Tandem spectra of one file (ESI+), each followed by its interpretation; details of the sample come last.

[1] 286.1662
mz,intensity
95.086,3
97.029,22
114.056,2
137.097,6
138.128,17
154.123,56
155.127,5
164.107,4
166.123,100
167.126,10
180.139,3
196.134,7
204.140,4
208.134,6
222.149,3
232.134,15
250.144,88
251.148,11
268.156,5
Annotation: Likely formula C14H23NO5 ([M+H]+, ion C14H24NO5+). RT 3.3 min.
Fragment ions: 268.156 = C14H22NO4+ (loss of H2O); 250.144 = C14H20NO3+ (loss of 2 H2O); 232.134 = C14H18NO2+ (loss of 3 H2O); 208.134 = C12H18NO2+ (loss of C2H6O3); 196.134 = C11H18NO2+ (loss of C3H6O3); 166.123 = C10H16NO+ (loss of C4H8O4); 154.123 = C9H16NO+ (loss of C5H8O4); 138.128 = C9H16N+ (loss of C5H8O5); 137.097 = C9H13O+ (loss of C5H11NO4); 97.029 = C5H5O2+ (loss of C9H19NO3)

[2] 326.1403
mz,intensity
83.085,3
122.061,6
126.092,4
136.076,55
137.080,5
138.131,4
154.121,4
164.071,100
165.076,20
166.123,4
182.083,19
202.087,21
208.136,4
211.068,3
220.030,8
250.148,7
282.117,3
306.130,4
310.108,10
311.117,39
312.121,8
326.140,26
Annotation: Ion formula C19H20NO4+; adduct and structure open. RT 3.4 min.
Fragment ions: 326.140 = C19H20NO4+ (precursor); 311.117 = C18H17NO4+•; 310.108 = C18H16NO4+ (loss of CH4); 202.087 = C12H12NO2+ (loss of C7H8O2); 182.083 = C9H12NO3+ (loss of C10H8O); 164.071 = C9H10NO2+ (loss of C10H10O2); 136.076 = C8H10NO+ (loss of C11H10O3); 122.061 = C7H8NO+

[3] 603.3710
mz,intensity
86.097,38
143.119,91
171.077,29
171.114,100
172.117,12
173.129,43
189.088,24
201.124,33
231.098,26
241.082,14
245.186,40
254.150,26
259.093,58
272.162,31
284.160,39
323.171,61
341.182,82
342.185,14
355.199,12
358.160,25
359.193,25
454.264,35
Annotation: Likely formula C27H50N6O9 ([M+H]+, ion C27H51N6O9+). RT 3.4 min.
Fragment ions: 359.193 = C15H27N4O6+; 358.160 = C10H24N5O9+; 272.162 = C12H22N3O4+; 259.093 = C10H15N2O6+; 254.150 = C12H20N3O3+; 245.186 = C12H25N2O3+; 241.082 = C10H13N2O5+; 231.098 = C9H15N2O5+; 201.124 = C9H17N2O3+; 189.088 = C7H13N2O4+; 173.129 = C8H17N2O2+; 171.114 = C8H15N2O2+; 171.077 = C7H11N2O3+; 143.119 = C7H15N2O+; 86.097 = C5H12N+

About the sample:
Organism or sample type: Homo sapiens
MS platform: maXis
Preparation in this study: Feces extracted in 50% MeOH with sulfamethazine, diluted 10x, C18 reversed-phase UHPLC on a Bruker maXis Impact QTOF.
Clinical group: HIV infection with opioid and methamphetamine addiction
Method: C18 RP-UHPLC, Bruker maXis Impact
Treatment: no buffer
Extract: 50% methanol
Material: feces
Title: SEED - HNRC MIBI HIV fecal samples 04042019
